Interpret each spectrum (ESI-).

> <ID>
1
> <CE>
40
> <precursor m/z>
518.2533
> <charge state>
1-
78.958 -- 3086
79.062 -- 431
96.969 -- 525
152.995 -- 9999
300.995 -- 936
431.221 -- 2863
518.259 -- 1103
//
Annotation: Ion formula C24H41NO9P-; adduct and structure open. Likely class: Glycerophospholipids. RT = 8.2 min.
Annotated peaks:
  78.958 = O3P-
  96.969 = H2O4P-
  152.995 = C3H6O5P-

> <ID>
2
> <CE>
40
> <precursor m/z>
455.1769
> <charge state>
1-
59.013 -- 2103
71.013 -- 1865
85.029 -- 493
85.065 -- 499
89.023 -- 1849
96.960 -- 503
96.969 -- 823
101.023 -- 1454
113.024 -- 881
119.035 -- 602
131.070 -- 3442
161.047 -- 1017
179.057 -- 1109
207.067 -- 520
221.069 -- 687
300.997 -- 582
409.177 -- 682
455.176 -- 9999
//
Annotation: Ion formula C18H31O13-; adduct and structure open. RT = 5.3 min.
Annotated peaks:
  59.013 = C2H3O2-
  71.013 = C3H3O2-
  85.029 = C4H5O2-
  85.065 = C5H9O-
  89.023 = C3H5O3-
  101.023 = C4H5O3-
  113.024 = C5H5O3-
  119.035 = C4H7O4-
  131.070 = C6H11O3-
  455.176 = C18H31O13- (precursor)

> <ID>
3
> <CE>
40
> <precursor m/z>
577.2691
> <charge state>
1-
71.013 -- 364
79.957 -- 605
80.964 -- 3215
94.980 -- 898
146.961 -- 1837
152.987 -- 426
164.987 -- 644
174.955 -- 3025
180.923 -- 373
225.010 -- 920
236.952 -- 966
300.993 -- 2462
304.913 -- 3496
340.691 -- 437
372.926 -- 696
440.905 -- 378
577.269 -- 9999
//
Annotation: No confident match or formula. RT = 8.4 min

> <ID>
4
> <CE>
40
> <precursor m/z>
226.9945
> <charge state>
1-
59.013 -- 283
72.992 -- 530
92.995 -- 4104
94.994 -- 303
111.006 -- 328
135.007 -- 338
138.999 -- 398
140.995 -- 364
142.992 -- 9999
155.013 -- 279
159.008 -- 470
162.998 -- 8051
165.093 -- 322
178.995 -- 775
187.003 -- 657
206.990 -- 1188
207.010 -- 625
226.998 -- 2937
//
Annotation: Ion formula C5H2F7O2-; adduct and structure open. RT = 5.4 min.
Annotated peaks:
  92.995 = C3F3- (loss of C2H2F4O2)
  142.992 = C4F5- (loss of CH2F2O2)
  162.998 = C4HF6- (loss of CHFO2)

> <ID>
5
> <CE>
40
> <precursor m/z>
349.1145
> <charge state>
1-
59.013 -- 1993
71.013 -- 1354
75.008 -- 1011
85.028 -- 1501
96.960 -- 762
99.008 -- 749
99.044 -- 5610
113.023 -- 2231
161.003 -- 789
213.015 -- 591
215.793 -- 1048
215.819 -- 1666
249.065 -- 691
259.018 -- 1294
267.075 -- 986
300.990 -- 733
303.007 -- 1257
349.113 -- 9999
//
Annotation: Ion formula C14H21O10-; adduct and structure open. RT = 5.3 min.
Annotated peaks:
  59.013 = C2H3O2-
  71.013 = C3H3O2-
  75.008 = C2H3O3-
  85.028 = C4H5O2-
  99.008 = C4H3O3-
  99.044 = C5H7O2-
  113.023 = C5H5O3-
  349.113 = C14H21O10- (precursor)

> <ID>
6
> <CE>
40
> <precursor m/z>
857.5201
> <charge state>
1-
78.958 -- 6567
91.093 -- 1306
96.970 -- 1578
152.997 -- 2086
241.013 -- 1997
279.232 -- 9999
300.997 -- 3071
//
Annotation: Ion C45H78O13P-, likely [M-H]- of C45H79O13P; structure open. RT = 7.1 min.
Annotated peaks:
  78.958 = O3P-
  96.970 = H2O4P-
  279.232 = C18H31O2-

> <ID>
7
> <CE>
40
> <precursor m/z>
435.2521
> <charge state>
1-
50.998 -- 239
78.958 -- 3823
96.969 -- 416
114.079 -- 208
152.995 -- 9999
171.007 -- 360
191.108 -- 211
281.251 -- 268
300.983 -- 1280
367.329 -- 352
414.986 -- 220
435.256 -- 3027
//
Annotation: C21H41O7P, seen as [M-H]-: LPA 18:1. (lysophosphatidic acid). RT = 10.1 min.
Annotated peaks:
  78.958 = O3P-
  96.969 = H2O4P-
  152.995 = C3H6O5P-

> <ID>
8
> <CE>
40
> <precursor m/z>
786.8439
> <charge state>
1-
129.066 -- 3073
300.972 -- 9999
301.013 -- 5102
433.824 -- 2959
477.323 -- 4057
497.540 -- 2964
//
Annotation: Unassigned. RT = 10.7 min

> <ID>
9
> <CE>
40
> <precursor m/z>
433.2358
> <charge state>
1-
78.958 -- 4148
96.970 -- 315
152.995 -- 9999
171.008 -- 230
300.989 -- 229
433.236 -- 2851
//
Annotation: Ion C21H38O7P-, likely [M-H]- of C21H39O7P; structure open. Likely class: Glycerophospholipids. RT = 9.0 min.
Annotated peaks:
  78.958 = O3P-
  152.995 = C3H6O5P-
  433.236 = C21H38O7P- (precursor)

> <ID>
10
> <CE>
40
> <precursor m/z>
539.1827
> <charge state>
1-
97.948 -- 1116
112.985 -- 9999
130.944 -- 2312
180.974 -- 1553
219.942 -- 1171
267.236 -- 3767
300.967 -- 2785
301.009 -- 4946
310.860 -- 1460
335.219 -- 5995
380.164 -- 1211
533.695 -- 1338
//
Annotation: Not annotated. RT = 10.2 min

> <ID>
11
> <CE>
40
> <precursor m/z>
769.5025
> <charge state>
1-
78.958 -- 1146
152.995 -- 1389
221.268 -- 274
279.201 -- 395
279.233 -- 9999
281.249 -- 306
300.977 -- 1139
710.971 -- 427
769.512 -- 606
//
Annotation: Head-group and chain ions give phosphatidylglycerol (or its isomer BMP): PG 18:2_18:2, C42H75O10P, [M-H]-. Double-bond positions are not determined. RT = 9.0 min.
Annotated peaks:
  78.958 = O3P-
  152.995 = C3H6O5P-

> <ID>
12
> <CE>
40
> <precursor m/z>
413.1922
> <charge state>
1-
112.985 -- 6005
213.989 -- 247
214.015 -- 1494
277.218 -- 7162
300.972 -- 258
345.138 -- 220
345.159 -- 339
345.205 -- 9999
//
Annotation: Not annotated. RT = 9.5 min

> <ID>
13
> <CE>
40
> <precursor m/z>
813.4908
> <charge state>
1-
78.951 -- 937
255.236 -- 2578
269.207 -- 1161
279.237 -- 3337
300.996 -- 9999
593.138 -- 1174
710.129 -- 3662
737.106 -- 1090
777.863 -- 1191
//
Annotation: No annotation. RT = 8.1 min

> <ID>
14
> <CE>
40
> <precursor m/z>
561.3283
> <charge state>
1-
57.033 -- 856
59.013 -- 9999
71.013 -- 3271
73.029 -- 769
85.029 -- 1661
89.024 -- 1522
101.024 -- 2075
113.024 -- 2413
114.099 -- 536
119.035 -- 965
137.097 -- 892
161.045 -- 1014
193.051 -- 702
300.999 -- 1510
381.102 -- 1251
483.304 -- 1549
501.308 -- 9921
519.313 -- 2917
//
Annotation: Ion formula C28H49O11-; adduct and structure open. RT = 5.8 min.
Annotated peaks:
  57.033 = C3H5O-
  59.013 = C2H3O2-
  71.013 = C3H3O2-
  73.029 = C3H5O2-
  85.029 = C4H5O2-
  89.024 = C3H5O3-
  101.024 = C4H5O3-
  113.024 = C5H5O3-
  119.035 = C4H7O4-
  137.097 = C9H13O-
  161.045 = C6H9O5-
  519.313 = C26H47O10- (loss of C2H2O)

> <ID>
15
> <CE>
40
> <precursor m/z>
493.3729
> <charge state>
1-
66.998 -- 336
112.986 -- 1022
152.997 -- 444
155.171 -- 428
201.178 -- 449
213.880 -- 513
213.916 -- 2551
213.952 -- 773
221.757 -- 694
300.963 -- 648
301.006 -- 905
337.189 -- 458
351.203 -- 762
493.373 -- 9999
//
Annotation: Unassigned. RT = 9.9 min

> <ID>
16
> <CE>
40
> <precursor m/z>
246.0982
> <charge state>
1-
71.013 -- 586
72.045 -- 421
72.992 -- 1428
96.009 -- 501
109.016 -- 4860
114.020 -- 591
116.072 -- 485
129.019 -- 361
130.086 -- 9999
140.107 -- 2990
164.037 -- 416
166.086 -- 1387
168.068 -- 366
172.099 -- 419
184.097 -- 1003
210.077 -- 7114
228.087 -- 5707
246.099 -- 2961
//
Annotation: Ion formula C10H16NO6-; adduct and structure open. Likely class: Carboxylic acids and derivatives. RT = 5.4 min.
Annotated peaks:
  71.013 = C3H3O2- (loss of C7H13NO4)
  72.045 = C3H6NO- (loss of C7H10O5)
  72.992 = C2HO3- (loss of C8H15NO3)
  96.009 = C4H2NO2- (loss of C6H14O4)
  109.016 = C5H3NO2-•
  114.020 = C4H4NO3- (loss of C6H12O3)
  130.086 = C6H12NO2- (loss of C4H4O4)
  140.107 = C8H14NO- (loss of C2H2O5)
  166.086 = C9H12NO2- (loss of CH4O4)
  184.097 = C9H14NO3- (loss of CH2O3)
  210.077 = C10H12NO4- (loss of 2 H2O)
  246.099 = C10H16NO6- (precursor)

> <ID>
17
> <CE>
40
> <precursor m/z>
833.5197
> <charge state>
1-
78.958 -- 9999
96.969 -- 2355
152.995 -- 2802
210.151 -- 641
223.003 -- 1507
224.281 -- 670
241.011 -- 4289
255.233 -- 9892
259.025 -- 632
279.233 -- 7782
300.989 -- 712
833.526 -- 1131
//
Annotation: Ion C43H78O13P-, likely [M-H]- of C43H79O13P; structure open. RT = 11.6 min.
Annotated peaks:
  78.958 = O3P-
  96.969 = H2O4P-
  152.995 = C3H6O5P-
  241.011 = C6H10O8P-

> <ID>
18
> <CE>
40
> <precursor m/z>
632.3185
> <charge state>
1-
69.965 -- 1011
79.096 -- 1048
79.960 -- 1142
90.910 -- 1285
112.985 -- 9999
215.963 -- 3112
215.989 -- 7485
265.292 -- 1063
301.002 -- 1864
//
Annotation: Ion formula C28H52NNaO11P-; adduct and structure open. Another ion of the same compound would help confirm this. RT = 9.1 min.
Annotated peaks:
  112.985 = C2H2NaO4-

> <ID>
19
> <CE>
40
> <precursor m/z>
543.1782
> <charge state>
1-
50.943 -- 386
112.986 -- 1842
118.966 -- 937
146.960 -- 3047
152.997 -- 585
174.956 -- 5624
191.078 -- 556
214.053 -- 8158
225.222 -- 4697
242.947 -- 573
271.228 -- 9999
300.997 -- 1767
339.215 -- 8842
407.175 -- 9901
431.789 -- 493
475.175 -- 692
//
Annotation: No confident match or formula. RT = 9.5 min

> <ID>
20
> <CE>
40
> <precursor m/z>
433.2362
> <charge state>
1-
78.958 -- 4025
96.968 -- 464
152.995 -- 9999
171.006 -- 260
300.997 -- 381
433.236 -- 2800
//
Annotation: Ion C21H38O7P-, likely [M-H]- of C21H39O7P; structure open. Likely class: Glycerophospholipids. RT = 9.3 min.
Annotated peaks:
  78.958 = O3P-
  96.968 = H2O4P-
  152.995 = C3H6O5P-
  433.236 = C21H38O7P- (precursor)

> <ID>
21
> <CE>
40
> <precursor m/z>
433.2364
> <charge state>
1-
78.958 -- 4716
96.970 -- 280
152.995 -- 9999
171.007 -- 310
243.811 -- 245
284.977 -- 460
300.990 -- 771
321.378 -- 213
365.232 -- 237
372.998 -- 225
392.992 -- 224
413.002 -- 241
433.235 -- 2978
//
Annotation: Ion C21H38O7P-, likely [M-H]- of C21H39O7P; structure open. Likely class: Glycerophospholipids. RT = 9.7 min.
Annotated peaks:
  78.958 = O3P-
  152.995 = C3H6O5P-
  433.235 = C21H38O7P- (precursor)

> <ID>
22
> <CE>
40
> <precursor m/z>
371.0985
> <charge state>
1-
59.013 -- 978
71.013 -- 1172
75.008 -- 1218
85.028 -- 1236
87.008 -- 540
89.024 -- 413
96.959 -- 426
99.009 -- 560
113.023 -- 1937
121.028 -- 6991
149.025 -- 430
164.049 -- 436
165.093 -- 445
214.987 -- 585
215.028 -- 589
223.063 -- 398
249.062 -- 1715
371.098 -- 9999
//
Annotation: Ion formula C16H19O10-; adduct and structure open. Likely class: Organooxygen compounds. RT = 5.4 min.
Annotated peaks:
  59.013 = C2H3O2-
  71.013 = C3H3O2-
  75.008 = C2H3O3-
  85.028 = C4H5O2-
  87.008 = C3H3O3-
  89.024 = C3H5O3-
  99.009 = C4H3O3-
  113.023 = C5H5O3-
  121.028 = C7H5O2-
  371.098 = C16H19O10- (precursor)

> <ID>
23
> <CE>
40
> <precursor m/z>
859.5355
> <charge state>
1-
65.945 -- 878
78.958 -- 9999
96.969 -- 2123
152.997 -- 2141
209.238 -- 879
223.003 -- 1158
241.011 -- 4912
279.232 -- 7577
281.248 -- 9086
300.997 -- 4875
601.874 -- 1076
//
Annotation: Level 3: PI 18:1_18:2 | C45H81O13P | [M-H]-. RT = 10.4 min.
Annotated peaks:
  78.958 = O3P-
  96.969 = H2O4P-
  241.011 = C6H10O8P-

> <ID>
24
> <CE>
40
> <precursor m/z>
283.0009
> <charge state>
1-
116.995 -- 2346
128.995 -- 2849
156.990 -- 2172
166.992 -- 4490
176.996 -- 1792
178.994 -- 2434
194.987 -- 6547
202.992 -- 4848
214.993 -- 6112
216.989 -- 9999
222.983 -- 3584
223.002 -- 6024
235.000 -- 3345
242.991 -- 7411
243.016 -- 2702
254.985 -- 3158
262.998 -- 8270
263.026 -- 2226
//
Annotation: Unknown. RT = 6.1 min

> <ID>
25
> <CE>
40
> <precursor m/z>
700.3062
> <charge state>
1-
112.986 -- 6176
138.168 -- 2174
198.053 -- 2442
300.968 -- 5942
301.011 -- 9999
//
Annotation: Formula C38H42F3N7OS ([M-H]-), rings plus double bonds: 20. No structure assigned. RT = 9.1 min.
Annotated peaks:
  112.986 = C5H2FS-

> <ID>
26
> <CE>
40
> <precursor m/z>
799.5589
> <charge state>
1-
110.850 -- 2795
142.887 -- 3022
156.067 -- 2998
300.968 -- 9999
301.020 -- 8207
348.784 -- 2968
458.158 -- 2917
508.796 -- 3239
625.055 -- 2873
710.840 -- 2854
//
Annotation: Not annotated. RT = 10.0 min

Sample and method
Species: Triticum aestivum
MS platform: Thermo Q Exactive HF-X Orbitrap
Material: grain
Method: negative polarity, C18
Extract: 80% methanol
Strain: Zhoumai 22
Sample: sample source: wheat grains; cultivar: ZM22
Project: Comparative untargeted metabolomics analysis the wheat grains in cultivars zhengmai 7698 and zhoumai 22
